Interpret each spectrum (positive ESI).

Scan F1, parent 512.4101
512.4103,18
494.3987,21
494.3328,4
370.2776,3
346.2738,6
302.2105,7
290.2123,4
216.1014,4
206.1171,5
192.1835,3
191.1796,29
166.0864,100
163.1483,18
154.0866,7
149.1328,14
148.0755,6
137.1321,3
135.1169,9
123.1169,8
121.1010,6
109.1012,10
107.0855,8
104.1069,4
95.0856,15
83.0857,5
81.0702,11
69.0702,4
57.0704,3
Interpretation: The ion is C33H54NO3+. Eluted at 6.7 min.
Peaks: 69.0702: C5H9+; 81.0702: C6H9+; 83.0857: C6H11+; 95.0856: C7H11+; 107.0855: C8H11+; 109.1012: C8H13+; 123.1169: C9H15+; 148.0755: C9H10NO+; 149.1328: C11H17+; 154.0866: C8H12NO2+; 163.1483: C12H19+; 166.0864: C9H12NO2+; 191.1796: C14H23+; 206.1171: C12H16NO2+; 216.1014: C13H14NO2+; 290.2123: C18H28NO2+; 302.2105: C19H28NO2+; 346.2738: C22H36NO2+; 494.3987: C33H52NO2+ (H2O lost); 512.4103: C33H54NO3+ precursor

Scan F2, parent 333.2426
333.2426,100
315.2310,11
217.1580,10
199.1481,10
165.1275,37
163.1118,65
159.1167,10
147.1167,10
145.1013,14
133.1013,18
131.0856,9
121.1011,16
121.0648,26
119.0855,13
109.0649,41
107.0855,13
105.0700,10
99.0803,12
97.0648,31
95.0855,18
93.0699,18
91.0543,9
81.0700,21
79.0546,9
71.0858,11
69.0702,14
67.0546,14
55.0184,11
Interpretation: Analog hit: FA 18:4;O | [M+H-H2O]+ | delta +58.0419 | +C3H6O. That gives C21H33O3+. Treat the relationship as a lead only. Eluted at 6.6 min.
Peaks: 55.0184: C3H3O+; 67.0546: C5H7+; 69.0702: C5H9+; 79.0546: C6H7+; 81.0700: C6H9+; 91.0543: C7H7+; 93.0699: C7H9+; 95.0855: C7H11+; 97.0648: C6H9O+; 105.0700: C8H9+; 107.0855: C8H11+; 109.0649: C7H9O+; 119.0855: C9H11+; 121.0648: C8H9O+; 131.0856: C10H11+; 133.1013: C10H13+; 145.1013: C11H13+; 147.1167: C11H15+; 159.1167: C12H15+; 163.1118: C11H15O+; 165.1275: C11H17O+; 217.1580: C15H21O+; 315.2310: C21H31O2+ (H2O lost); 333.2426: C21H33O3+ precursor

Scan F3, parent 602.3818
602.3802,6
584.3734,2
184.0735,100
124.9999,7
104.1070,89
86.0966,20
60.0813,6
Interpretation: Ion C31H57NO8P+, likely [M+H]+ of C31H56NO8P; structure open. Class: Glycerophospholipids. Eluted at 6.7 min.
Peaks: 60.0813: C3H10N+; 86.0966: C5H12N+; 104.1070: C5H14NO+; 124.9999: C2H6O4P+; 184.0735: C5H15NO4P+; 602.3802: C31H57NO8P+ precursor

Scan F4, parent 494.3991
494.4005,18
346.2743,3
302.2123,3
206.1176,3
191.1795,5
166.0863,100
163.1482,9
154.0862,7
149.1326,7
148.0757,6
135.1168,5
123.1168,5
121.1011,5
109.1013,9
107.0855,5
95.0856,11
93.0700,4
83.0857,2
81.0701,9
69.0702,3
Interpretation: The ion is C33H52NO2+. May be an in-source fragment of F1. Eluted at 6.7 min.
Peaks: 81.0701: C6H9+; 95.0856: C7H11+; 107.0855: C8H11+; 109.1013: C8H13+; 123.1168: C9H15+; 148.0757: C9H10NO+; 149.1326: C11H17+; 154.0862: C8H12NO2+; 163.1482: C12H19+; 166.0863: C9H12NO2+; 191.1795: C14H23+; 494.4005: C33H52NO2+ precursor

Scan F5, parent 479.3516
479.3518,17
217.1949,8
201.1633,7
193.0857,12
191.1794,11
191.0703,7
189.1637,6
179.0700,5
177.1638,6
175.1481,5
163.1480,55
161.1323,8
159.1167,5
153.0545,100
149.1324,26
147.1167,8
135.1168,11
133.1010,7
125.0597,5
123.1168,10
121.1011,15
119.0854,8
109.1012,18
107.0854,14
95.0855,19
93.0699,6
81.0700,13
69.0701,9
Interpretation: The ion is C32H47O3+. Class: Prenol lipids. Eluted at 6.0 min.
Peaks: 69.0701: C5H9+; 81.0700: C6H9+; 93.0699: C7H9+; 95.0855: C7H11+; 107.0854: C8H11+; 109.1012: C8H13+; 119.0854: C9H11+; 123.1168: C9H15+; 125.0597: C7H9O2+; 133.1010: C10H13+; 147.1167: C11H15+; 149.1324: C11H17+; 153.0545: C8H9O3+; 159.1167: C12H15+; 161.1323: C12H17+; 163.1480: C12H19+; 175.1481: C13H19+; 177.1638: C13H21+; 179.0700: C10H11O3+; 189.1637: C14H21+; 191.0703: C11H11O3+; 191.1794: C14H23+; 193.0857: C11H13O3+; 201.1633: C15H21+; 217.1949: C16H25+; 479.3518: C32H47O3+ precursor

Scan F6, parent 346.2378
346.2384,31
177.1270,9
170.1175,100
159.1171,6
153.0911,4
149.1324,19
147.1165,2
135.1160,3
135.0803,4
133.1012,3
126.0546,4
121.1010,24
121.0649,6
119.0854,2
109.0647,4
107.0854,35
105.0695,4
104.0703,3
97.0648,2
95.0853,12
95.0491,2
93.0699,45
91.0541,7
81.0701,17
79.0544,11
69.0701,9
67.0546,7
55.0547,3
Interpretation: The ion is C21H32NO3+. Eluted at 6.8 min.
Peaks: 67.0546: C5H7+; 69.0701: C5H9+; 79.0544: C6H7+; 81.0701: C6H9+; 91.0541: C7H7+; 93.0699: C7H9+; 95.0853: C7H11+; 105.0695: C8H9+; 107.0854: C8H11+; 109.0647: C7H9O+; 121.0649: C8H9O+; 135.0803: C9H11O+; 149.1324: C11H17+; 159.1171: C12H15+; 170.1175: C9H16NO2+; 177.1270: C12H17O+; 346.2384: C21H32NO3+ precursor

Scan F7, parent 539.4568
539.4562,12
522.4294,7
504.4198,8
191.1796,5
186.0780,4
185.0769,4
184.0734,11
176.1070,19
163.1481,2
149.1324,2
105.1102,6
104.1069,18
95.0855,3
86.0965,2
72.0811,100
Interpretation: The ion is C35H59N2O2+. This ion alone may not settle the call. Eluted at 6.8 min.
Peaks: 72.0811: C4H10N+; 104.1069: C5H14NO+; 176.1070: C11H14NO+; 191.1796: C14H23+; 504.4198: C35H54NO+ (H2O + NH3 lost); 522.4294: C35H56NO2+ (NH3 lost); 539.4562: C35H59N2O2+ precursor

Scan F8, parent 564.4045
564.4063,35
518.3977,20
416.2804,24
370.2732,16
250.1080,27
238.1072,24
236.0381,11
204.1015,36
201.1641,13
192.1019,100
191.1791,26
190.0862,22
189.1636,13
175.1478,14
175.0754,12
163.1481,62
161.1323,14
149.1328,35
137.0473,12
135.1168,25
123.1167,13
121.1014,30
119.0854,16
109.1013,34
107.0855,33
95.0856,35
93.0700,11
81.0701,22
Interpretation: Precursor ion composition C36H54NO4+; no structure assigned. Eluted at 6.2 min.
Peaks: 81.0701: C6H9+; 93.0700: C7H9+; 95.0856: C7H11+; 107.0855: C8H11+; 109.1013: C8H13+; 119.0854: C9H11+; 123.1167: C9H15+; 137.0473: C7H7NO2+•; 149.1328: C11H17+; 161.1323: C12H17+; 163.1481: C12H19+; 175.0754: C11H11O2+; 175.1478: C13H19+; 189.1636: C14H21+; 190.0862: C11H12NO2+; 191.1791: C14H23+; 192.1019: C11H14NO2+; 201.1641: C15H21+; 204.1015: C12H14NO2+; 238.1072: C12H16NO4+; 250.1080: C13H16NO4+; 370.2732: C24H36NO2+; 416.2804: C25H38NO4+; 518.3977: C35H52NO2+ (CH2O2 lost); 564.4063: C36H54NO4+ precursor

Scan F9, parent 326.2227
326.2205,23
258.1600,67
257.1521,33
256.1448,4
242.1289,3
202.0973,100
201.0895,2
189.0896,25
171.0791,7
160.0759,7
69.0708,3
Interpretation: Ion C20H28N3O+, likely [M+H]+ of C20H27N3O; structure open. Eluted at 6.1 min.
Peaks: 160.0759: C10H10NO+; 189.0896: C10H11N3O+•; 202.0973: C11H12N3O+; 257.1521: C15H19N3O+•; 258.1600: C15H20N3O+ (C5H8 lost); 326.2205: C20H28N3O+ precursor

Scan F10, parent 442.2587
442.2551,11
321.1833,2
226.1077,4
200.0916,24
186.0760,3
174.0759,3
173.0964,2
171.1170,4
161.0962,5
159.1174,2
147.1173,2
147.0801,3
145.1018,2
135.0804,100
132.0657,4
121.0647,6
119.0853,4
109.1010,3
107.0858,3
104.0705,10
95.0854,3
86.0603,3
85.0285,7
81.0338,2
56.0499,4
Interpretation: Ion formula probably C26H36NO5+. Eluted at 6.6 min.
Peaks: 85.0285: C4H5O2+; 104.0705: C4H10NO2+; 121.0647: C8H9O+; 135.0804: C9H11O+; 161.0962: C11H13O+; 171.1170: C13H15+; 200.0916: C9H14NO4+; 226.1077: C11H16NO4+; 442.2551: C26H36NO5+ precursor

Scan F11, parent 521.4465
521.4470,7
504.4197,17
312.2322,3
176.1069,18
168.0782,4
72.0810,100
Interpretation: The ion is C35H57N2O+. Eluted at 6.8 min.
Peaks: 72.0810: C4H10N+; 176.1069: C11H14NO+; 504.4197: C35H54NO+ (NH3 lost); 521.4470: C35H57N2O+ precursor

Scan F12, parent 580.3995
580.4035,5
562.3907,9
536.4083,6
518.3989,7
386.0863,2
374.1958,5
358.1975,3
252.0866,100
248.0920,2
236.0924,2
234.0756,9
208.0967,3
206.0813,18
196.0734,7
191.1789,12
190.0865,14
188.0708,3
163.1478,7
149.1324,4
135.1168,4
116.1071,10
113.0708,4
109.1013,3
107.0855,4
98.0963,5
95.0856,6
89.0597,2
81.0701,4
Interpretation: Formula only (level 4): ion C36H54NO5+; adduct uncertain. Eluted at 6.1 min.
Peaks: 81.0701: C6H9+; 95.0856: C7H11+; 98.0963: C6H12N+; 107.0855: C8H11+; 116.1071: C6H14NO+; 163.1478: C12H19+; 190.0865: C11H12NO2+; 191.1789: C14H23+; 206.0813: C11H12NO3+; 234.0756: C12H12NO4+; 252.0866: C12H14NO5+; 374.1958: C21H28NO5+; 518.3989: C35H52NO2+ (CH2O3 lost); 536.4083: C35H54NO3+ (CO2 lost); 562.3907: C36H52NO4+ (H2O lost); 580.4035: C36H54NO5+ precursor

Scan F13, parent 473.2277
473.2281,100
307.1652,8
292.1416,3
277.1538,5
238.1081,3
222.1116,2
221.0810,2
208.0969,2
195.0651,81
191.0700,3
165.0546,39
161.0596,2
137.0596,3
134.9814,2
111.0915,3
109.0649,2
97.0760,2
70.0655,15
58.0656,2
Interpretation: The ion is C25H33N2O7+. Eluted at 6.1 min.
Peaks: 70.0655: C4H8N+; 111.0915: C6H11N2+; 137.0596: C8H9O2+; 165.0546: C9H9O3+; 195.0651: C10H11O4+; 277.1538: C15H21N2O3+; 307.1652: C16H23N2O4+; 473.2281: C25H33N2O7+ precursor

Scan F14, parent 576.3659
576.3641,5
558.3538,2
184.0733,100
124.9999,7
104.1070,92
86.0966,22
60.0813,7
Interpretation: The ion is C29H55NO8P+. Class: Glycerophospholipids. Eluted at 6.5 min.
Peaks: 60.0813: C3H10N+; 86.0966: C5H12N+; 104.1070: C5H14NO+; 124.9999: C2H6O4P+; 184.0733: C5H15NO4P+; 576.3641: C29H55NO8P+ precursor

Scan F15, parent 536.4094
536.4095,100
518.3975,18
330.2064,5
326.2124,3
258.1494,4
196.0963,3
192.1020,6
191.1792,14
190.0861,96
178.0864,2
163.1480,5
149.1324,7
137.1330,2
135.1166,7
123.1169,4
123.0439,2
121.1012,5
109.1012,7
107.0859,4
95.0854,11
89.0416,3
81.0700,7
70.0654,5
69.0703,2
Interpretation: The ion is C35H54NO3+. Eluted at 6.2 min.
Peaks: 70.0654: C4H8N+; 81.0700: C6H9+; 95.0854: C7H11+; 107.0859: C8H11+; 109.1012: C8H13+; 149.1324: C11H17+; 163.1480: C12H19+; 190.0861: C11H12NO2+; 191.1792: C14H23+; 192.1020: C11H14NO2+; 330.2064: C20H28NO3+; 518.3975: C35H52NO2+ (H2O lost); 536.4095: C35H54NO3+ precursor

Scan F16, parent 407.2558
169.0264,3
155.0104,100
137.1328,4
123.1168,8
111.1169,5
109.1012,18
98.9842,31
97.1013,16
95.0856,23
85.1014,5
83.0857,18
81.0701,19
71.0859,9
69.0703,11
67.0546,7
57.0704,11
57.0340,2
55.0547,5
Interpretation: The ion is C20H40O6P+. Class: Glycerophospholipids. Eluted at 6.4 min.
Peaks: 55.0547: C4H7+; 57.0704: C4H9+; 67.0546: C5H7+; 69.0703: C5H9+; 71.0859: C5H11+; 81.0701: C6H9+; 83.0857: C6H11+; 85.1014: C6H13+; 95.0856: C7H11+; 97.1013: C7H13+; 98.9842: H4O4P+; 109.1012: C8H13+; 111.1169: C8H15+; 123.1168: C9H15+; 155.0104: C3H8O5P+

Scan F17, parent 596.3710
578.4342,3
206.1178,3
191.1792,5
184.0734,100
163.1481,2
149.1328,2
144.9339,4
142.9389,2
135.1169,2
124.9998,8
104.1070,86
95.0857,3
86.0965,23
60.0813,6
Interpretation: LPC 24:6, C32H54NO7P, [M+H]+; lysophosphatidylcholine by its class-specific fragments. Eluted at 6.5 min.
Peaks: 60.0813: C3H10N+; 86.0965: C5H12N+; 104.1070: C5H14NO+; 124.9998: C2H6O4P+; 184.0734: C5H15NO4P+; 191.1792: C14H23+

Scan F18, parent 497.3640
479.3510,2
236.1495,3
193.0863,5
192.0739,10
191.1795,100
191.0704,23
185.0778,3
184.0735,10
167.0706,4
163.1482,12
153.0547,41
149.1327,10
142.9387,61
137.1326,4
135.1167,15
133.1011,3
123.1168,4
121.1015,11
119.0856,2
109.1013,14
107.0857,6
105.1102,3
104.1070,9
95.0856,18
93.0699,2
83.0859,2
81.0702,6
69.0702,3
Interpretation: The ion is C32H49O4+. Eluted at 6.4 min.
Peaks: 81.0702: C6H9+; 95.0856: C7H11+; 107.0857: C8H11+; 109.1013: C8H13+; 123.1168: C9H15+; 137.1326: C10H17+; 149.1327: C11H17+; 153.0547: C8H9O3+; 163.1482: C12H19+; 184.0735: C9H12O4+•; 191.0704: C11H11O3+; 191.1795: C14H23+; 193.0863: C11H13O3+

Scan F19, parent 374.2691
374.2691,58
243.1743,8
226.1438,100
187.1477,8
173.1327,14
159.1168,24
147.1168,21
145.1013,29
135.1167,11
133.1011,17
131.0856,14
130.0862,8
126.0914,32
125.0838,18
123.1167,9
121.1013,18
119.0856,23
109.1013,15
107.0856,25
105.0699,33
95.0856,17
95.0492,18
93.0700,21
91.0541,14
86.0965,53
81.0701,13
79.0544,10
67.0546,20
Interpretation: Ion C23H36NO3+, likely [M+H]+ of C23H35NO3; structure open. Eluted at 6.7 min.
Peaks: 67.0546: C5H7+; 79.0544: C6H7+; 81.0701: C6H9+; 86.0965: C5H12N+; 91.0541: C7H7+; 93.0700: C7H9+; 95.0492: C6H7O+; 95.0856: C7H11+; 105.0699: C8H9+; 107.0856: C8H11+; 109.1013: C8H13+; 119.0856: C9H11+; 123.1167: C9H15+; 126.0914: C7H12NO+; 130.0862: C6H12NO2+; 131.0856: C10H11+; 133.1011: C10H13+; 145.1013: C11H13+; 147.1168: C11H15+; 159.1168: C12H15+; 173.1327: C13H17+; 187.1477: C14H19+; 226.1438: C12H20NO3+; 243.1743: C17H23O+; 374.2691: C23H36NO3+ precursor

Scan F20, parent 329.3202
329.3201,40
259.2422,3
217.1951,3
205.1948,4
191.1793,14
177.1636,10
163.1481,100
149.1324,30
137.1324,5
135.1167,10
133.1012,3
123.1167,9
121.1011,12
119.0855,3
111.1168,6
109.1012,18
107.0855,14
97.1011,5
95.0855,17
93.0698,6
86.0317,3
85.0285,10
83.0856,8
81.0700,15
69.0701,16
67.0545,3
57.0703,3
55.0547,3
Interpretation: The ion is C24H41+. Eluted at 6.0 min.
Peaks: 69.0701: C5H9+; 81.0700: C6H9+; 83.0856: C6H11+; 93.0698: C7H9+; 95.0855: C7H11+; 97.1011: C7H13+; 107.0855: C8H11+; 109.1012: C8H13+; 111.1168: C8H15+; 123.1167: C9H15+; 137.1324: C10H17+; 149.1324: C11H17+; 163.1481: C12H19+; 177.1636: C13H21+; 191.1793: C14H23+; 329.3201: C24H41+ precursor

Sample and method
Source given for the study: environmental samples
Acquired on: Q Exactive
Study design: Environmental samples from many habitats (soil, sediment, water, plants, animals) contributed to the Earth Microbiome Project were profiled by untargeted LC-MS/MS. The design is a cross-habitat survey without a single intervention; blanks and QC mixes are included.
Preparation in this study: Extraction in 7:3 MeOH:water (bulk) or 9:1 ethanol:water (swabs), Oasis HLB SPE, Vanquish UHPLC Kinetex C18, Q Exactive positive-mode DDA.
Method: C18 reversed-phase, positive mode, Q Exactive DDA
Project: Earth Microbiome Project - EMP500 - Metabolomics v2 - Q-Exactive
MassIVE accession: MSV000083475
